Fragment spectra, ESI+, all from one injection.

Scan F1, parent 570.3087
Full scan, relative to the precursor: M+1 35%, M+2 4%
70.0655;10 [C4H8N+], 121.0645;8 [C8H9O+], 161.1322;16 [C12H17+]
255.2103;37 [C19H27+], 353.1777;14 [C19H29O4S+], 365.2836;10 [C26H37O+]
394.3101;19 [C27H40NO+], 412.3203;61 [C27H42NO2+], 430.3309;10 [C27H44NO3+]
454.3306;7, 463.2508;8 [C26H39O5S+], 472.3418;10 [C29H46NO4+ loss of H2O4S]
510.2877;36 [C27H44NO6S+ loss of C2H4O2], 570.3088;100 [precursor]
Annotation: C29H48NO8S+; most likely C29H47NO8S as [M+H]+. No structure assigned. Class: Steroids and steroid derivatives. Estimated probability 0.94. RT 629 s. Energy setting: 30.

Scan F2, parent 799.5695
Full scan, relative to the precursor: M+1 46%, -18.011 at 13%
107.0852;8 [C8H11+], 119.0852;6 [C9H11+], 145.1010;7 [C11H13+]
147.1163;7 [C11H15+], 193.0490;8 [C10H9O4+], 211.1477;9 [C16H19+]
213.1633;7 [C16H21+], 247.1689;11 [C16H23O2+], 281.1018;8 [C14H17O6+]
337.2517;14 [C24H33O+], 355.2624;72 [C24H35O2+], 356.2660;7
373.2730;100 [C24H37O3+], 374.2757;11
Annotation: Ion formula C48H79O9+; adduct and structure open. Another ion of the same compound would help confirm this. Estimated probability 0.95. RT 608 s. Energy setting: 30.

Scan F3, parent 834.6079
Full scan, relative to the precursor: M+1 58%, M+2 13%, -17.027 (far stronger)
107.0854;3, 145.1008;3, 147.1165;3
159.1166;4, 213.1634;6 [C16H21+], 241.1948;3
319.2422;4 [C24H31+], 337.2520;9 [C24H33O+], 355.2627;100 [C24H35O2+]
356.2662;10, 373.2732;52 [C24H37O3+], 374.2764;6
391.2836;13 [C24H39O4+], 426.3206;20 [C24H44NO5+]
Annotation: Formula C24H40O5, ion [2M+NH4]+. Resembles cholic acid (CC(CCC(=O)O)C1CCC2C3C(O)CC4CC(O)CCC4(C)C3CC(O)C12C) but not peak for peak; possibly an isomer. Belongs to Steroids and steroid derivatives. RT 666 s. Energy setting: 30.

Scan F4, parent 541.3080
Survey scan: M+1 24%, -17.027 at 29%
73.0287;19 [C3H5O2+], 87.0440;26 [C4H7O2+], 88.0230;15
89.0596;100 [C4H9O2+], 103.0387;16 [C4H7O3+], 110.0360;90 [C6H6O2+•]
133.0855;48, 149.0231;13 [C8H5O3+], 177.1117;16 [C8H17O4+]
193.0491;21 [C10H9O4+], 237.0752;10 [C12H13O5+], 281.1015;17 [C14H17O6+]
325.1280;12 [C16H21O7+], 369.1542;8
Annotation: C23H41N8O7+ fits the precursor and fragments; [M+H]+ of C23H40N8O7. Structure not assigned. RT 644 s. Energy setting: 30.

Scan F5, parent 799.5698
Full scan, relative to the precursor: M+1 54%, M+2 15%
105.0697;5 [C8H9+], 107.0853;5 [C8H11+], 119.0853;4 [C9H11+]
145.1009;5 [C11H13+], 159.1166;6 [C12H15+], 199.1477;5 [C15H19+]
213.1634;9 [C16H21+], 319.2416;5 [C24H31+], 337.2519;9 [C24H33O+]
355.2625;100 [C24H35O2+], 356.2660;12, 373.2730;57 [C24H37O3+]
374.2765;7, 391.2834;8 [C24H39O4+]
Annotation: Ion formula C48H79O9+; adduct and structure open. Another ion of the same compound would help confirm this. Estimated probability 0.98. RT 666 s. Energy setting: 30.

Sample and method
Acquired on: Thermo Scientific Q Exactive Plus
